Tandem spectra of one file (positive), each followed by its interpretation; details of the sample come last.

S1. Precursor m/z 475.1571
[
107.0492,3.0
151.0394,3.9
163.0388,26.6 (C9H7O3+)
205.0472,76.6 (C9H10NaO4+)
231.0624,2.8
250.0809,100.0 (C11H15NaO5+•)
251.0871,11.2
308.1601,2.6
332.6632,2.6
343.8416,2.7
454.7584,2.9
475.1585,46.4 (precursor)
]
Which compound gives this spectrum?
C22H28NaO10+; most likely C22H28O10 as [M+Na]+. No structure assigned. Observed at 2.9 min.

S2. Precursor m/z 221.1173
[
83.0491,19.2 (C5H7O+ (loss of C8H10O2))
91.0541,27.1 (C7H7+ (loss of C6H10O3))
93.0698,15.7 (C7H9+ (loss of C6H8O3))
95.0853,15.0 (C7H11+ (loss of C6H6O3))
107.0856,30.7 (C8H11+ (loss of C5H6O3))
119.0491,24.6 (C8H7O+ (loss of C5H10O2))
119.0856,24.8 (C9H11+ (loss of C4H6O3))
121.0648,18.9 (C8H9O+ (loss of C5H8O2))
123.0804,42.3 (C8H11O+ (loss of C5H6O2))
133.1008,14.7 (C10H13+ (loss of C3H4O3))
137.0596,20.3 (C8H9O2+ (loss of C5H8O))
147.0438,52.0 (C9H7O2+ (loss of C4H10O))
147.1167,19.4 (C11H15+ (loss of C2H2O3))
151.0751,17.9 (C9H11O2+ (loss of C4H6O))
161.0597,19.0 (C10H9O2+ (loss of C3H8O))
167.0701,19.7 (C9H11O3+ (loss of C4H6))
175.0389,48.3
175.1116,78.6 (C12H15O+ (loss of CH2O2))
178.0257,22.7
193.1222,100.0 (C12H17O2+ (loss of CO))
203.0330,23.0
221.1174,70.0 (precursor)
]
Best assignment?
Ion formula C13H17O3+; adduct and structure open. Observed at 2.8 min.

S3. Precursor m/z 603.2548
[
72.0809,2.1
89.1073,3.1
115.0865,1.1
117.0336,1.3
145.0284,16.3 (C9H5O2+)
177.0545,100.0 (C10H9O3+)
178.0581,4.7
234.1121,1.5
248.1279,5.5 (C14H18NO3+)
265.1543,21.8 (C14H21N2O3+)
266.1575,1.6
321.0963,1.7
339.1066,1.4
]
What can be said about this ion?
Ion formula C30H39N2O11+; adduct and structure open. Observed at 3.0 min.

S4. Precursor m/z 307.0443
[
81.0336,3.2 (C5H5O+)
97.0286,1.7 (C5H5O2+)
109.0287,2.5 (C6H5O2+ (loss of C8H6O6))
131.1171,6.0
145.0285,8.2 (C9H5O2+ (loss of C5H6O6))
157.1906,1.9
163.0389,13.3 (C9H7O3+ (loss of C5H4O5))
177.0544,31.1 (C10H9O3+ (loss of C4H2O5))
181.0487,2.7
230.0337,2.0
233.0439,3.0 (C12H9O5+ (loss of C2H2O3))
268.0251,1.9
279.0491,7.3 (C13H11O7+ (loss of CO))
289.0356,2.0
307.0443,100.0 (precursor)
]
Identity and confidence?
Best ion formula, uncertain: C14H11O8+. Observed at 2.9 min.

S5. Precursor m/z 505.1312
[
135.0033,0.7
167.0316,1.4
173.1869,0.7
177.0159,5.0 (C7H6NaO4+)
177.0540,1.0
190.0238,2.8
192.0391,54.8 (C8H9NaO4+•)
193.0469,9.9 (C8H10NaO4+)
233.0758,0.8
245.0827,0.7
335.0734,6.8 (C14H16NaO8+ (loss of C8H10O4))
336.0763,1.1
473.1052,0.7
474.1121,4.3
475.1186,3.9
505.1312,100.0 (precursor)
]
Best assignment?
C22H26NaO12+; most likely C22H26O12 as [M+Na]+. No structure assigned. Class: Organooxygen compounds. Observed at 2.9 min.

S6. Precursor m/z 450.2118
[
59.0485,2.9
73.9363,3.5
85.9845,3.6
91.9113,3.8
93.0336,8.0 (C6H5O+)
121.0648,7.3 (C8H9O+)
125.0597,6.2 (C7H9O2+)
128.0065,3.5
147.0440,4.9 (C9H7O2+)
149.0595,43.1 (C9H9O2+)
153.0904,7.4 (C9H13O2+)
177.0546,38.6 (C10H9O3+)
181.0856,36.2 (C10H13O3+)
209.0807,100.0 (C11H13O4+)
415.0983,3.8
424.9139,3.8
429.3550,4.1
]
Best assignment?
C23H32NO8+; most likely C23H28O8 as [M+NH4]+. No structure assigned. Observed at 2.9 min.

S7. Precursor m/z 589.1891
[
91.9117,1.0
167.0303,1.4
177.0536,3.2 (C10H9O3+)
205.0471,28.2 (C9H10NaO4+)
235.0566,3.2 (C10H12NaO5+)
250.0807,22.0 (C11H15NaO5+•)
251.0886,14.8 (C11H16NaO5+)
273.9300,0.8
277.9198,0.8
361.0892,16.0 (C16H18NaO8+)
362.0949,0.8
443.6791,0.8
487.2067,0.9
589.1888,100.0 (precursor)
]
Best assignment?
C27H34NaO13+; most likely C27H34O13 as [M+Na]+. No structure assigned. Observed at 3.0 min.
Structure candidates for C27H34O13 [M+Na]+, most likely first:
COc1cc(C=CC(=O)OCC2OC(Oc3c(OC)cc(CC(O)CO)cc3OC)C(O)C(O)C2O)ccc1O (in silico), p=14%
none of these, p=86%

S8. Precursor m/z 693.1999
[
79.9110,2.0
177.0157,5.0 (C7H6NaO4+)
191.0312,3.2
192.0392,100.0 (C8H9NaO4+•)
193.0452,3.6
235.1244,2.7
257.1998,2.5
288.7001,2.6
355.0998,19.7 (C14H20NaO9+)
361.0887,13.0 (C16H18NaO8+)
381.3656,2.4
391.7611,3.0
419.1150,2.4
499.1204,3.3
531.1451,30.2
634.1877,2.9
693.1989,51.3 (precursor)
]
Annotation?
C30H38NaO17+; most likely C30H38O17 as [M+Na]+. No structure assigned. Class: Organooxygen compounds. Observed at 2.8 min.
Structure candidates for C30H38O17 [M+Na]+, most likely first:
COc1cc(C=CC(=O)OCC2OC(Oc3cc(OC)c(OC4OC(CO)C(O)C(O)C4O)c(OC)c3)C(O)C(O)C2O)ccc1O (in silico), p=13%
none of these, p=87%

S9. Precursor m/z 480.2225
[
75.0443,2.0
91.0544,1.6
93.0335,13.1 (C6H5O+)
93.0698,2.7
103.0543,1.5
106.0413,7.3
121.0647,14.0 (C8H9O+)
125.0596,7.7 (C7H9O2+)
149.0597,40.7 (C9H9O2+)
150.0628,1.8
151.0753,2.2
153.0909,13.1 (C9H13O2+)
163.0390,2.0
163.0749,1.3
167.0704,2.9
177.0545,37.6 (C10H9O3+)
178.0580,2.1
181.0858,31.0 (C10H13O3+)
182.0913,2.3
191.0703,2.7
209.0808,100.0 (C11H13O4+)
210.0851,7.1
]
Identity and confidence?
C24H34NO9+; most likely C24H30O9 as [M+NH4]+. No structure assigned. Observed at 2.9 min.

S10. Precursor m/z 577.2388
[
57.0008,2.0
72.0809,3.5
89.1073,2.1
104.0946,2.4
145.0282,16.3 (C9H5O2+)
151.0390,43.1 (C8H7O3+)
158.1726,2.4
177.0546,100.0 (C10H9O3+)
178.0575,3.1
186.2113,2.5
248.1280,4.6 (C14H18NO3+)
265.1547,31.1 (C14H21N2O3+)
295.0805,3.1
323.0552,15.1
353.0650,5.0
407.0770,3.8
409.0920,4.2
481.1114,5.6
523.1277,2.6
551.1817,2.6
568.6328,2.5
]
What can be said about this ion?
C28H37N2O11+; most likely C28H36N2O11 as [M+H]+. No structure assigned. Observed at 2.8 min.

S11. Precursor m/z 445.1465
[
65.9018,3.4
71.9108,2.9
121.0282,21.4 (C7H5O2+)
139.0396,3.8
163.0391,12.9 (C9H7O3+)
166.8952,3.1
177.0528,3.9
205.0470,64.5 (C9H10NaO4+)
206.0504,4.6
250.0808,100.0 (C11H15NaO5+•)
251.0869,5.7
445.1458,51.9 (precursor)
]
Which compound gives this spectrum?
C21H26NaO9+; most likely C21H26O9 as [M+Na]+. No structure assigned. Observed at 2.9 min.

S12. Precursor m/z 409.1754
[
72.0809,54.1 (C4H10N+)
81.0036,5.4
127.0485,5.5
201.0541,38.1 (C12H9O3+)
267.1015,6.7 (C17H15O3+ (loss of C6H10N2O2))
293.0804,100.0 (C18H13O4+ (loss of C5H12N2O))
294.0843,10.7
364.1535,8.3 (C22H22NO4+ (loss of CH3NO))
373.7035,6.3
392.1496,55.4 (C23H22NO5+ (loss of NH3))
409.1774,37.1 (precursor)
]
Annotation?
Ion formula C23H25N2O5+; adduct and structure open. Observed at 2.9 min.

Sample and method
Source given for the study: C57BL/6N
Instrument: Q Exactive
Preparation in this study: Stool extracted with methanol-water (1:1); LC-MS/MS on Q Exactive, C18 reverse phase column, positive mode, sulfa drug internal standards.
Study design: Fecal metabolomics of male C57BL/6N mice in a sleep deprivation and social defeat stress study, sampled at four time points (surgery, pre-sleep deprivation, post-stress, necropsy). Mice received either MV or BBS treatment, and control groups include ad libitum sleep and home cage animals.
Extract: methanol-water (1:1)
Time: surgery
Material: rodent bedding
Method: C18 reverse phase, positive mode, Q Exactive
Latitude and longitude as deposited: 42.06 N, 87.67 W
Project: ONR Primary - Stool
MassIVE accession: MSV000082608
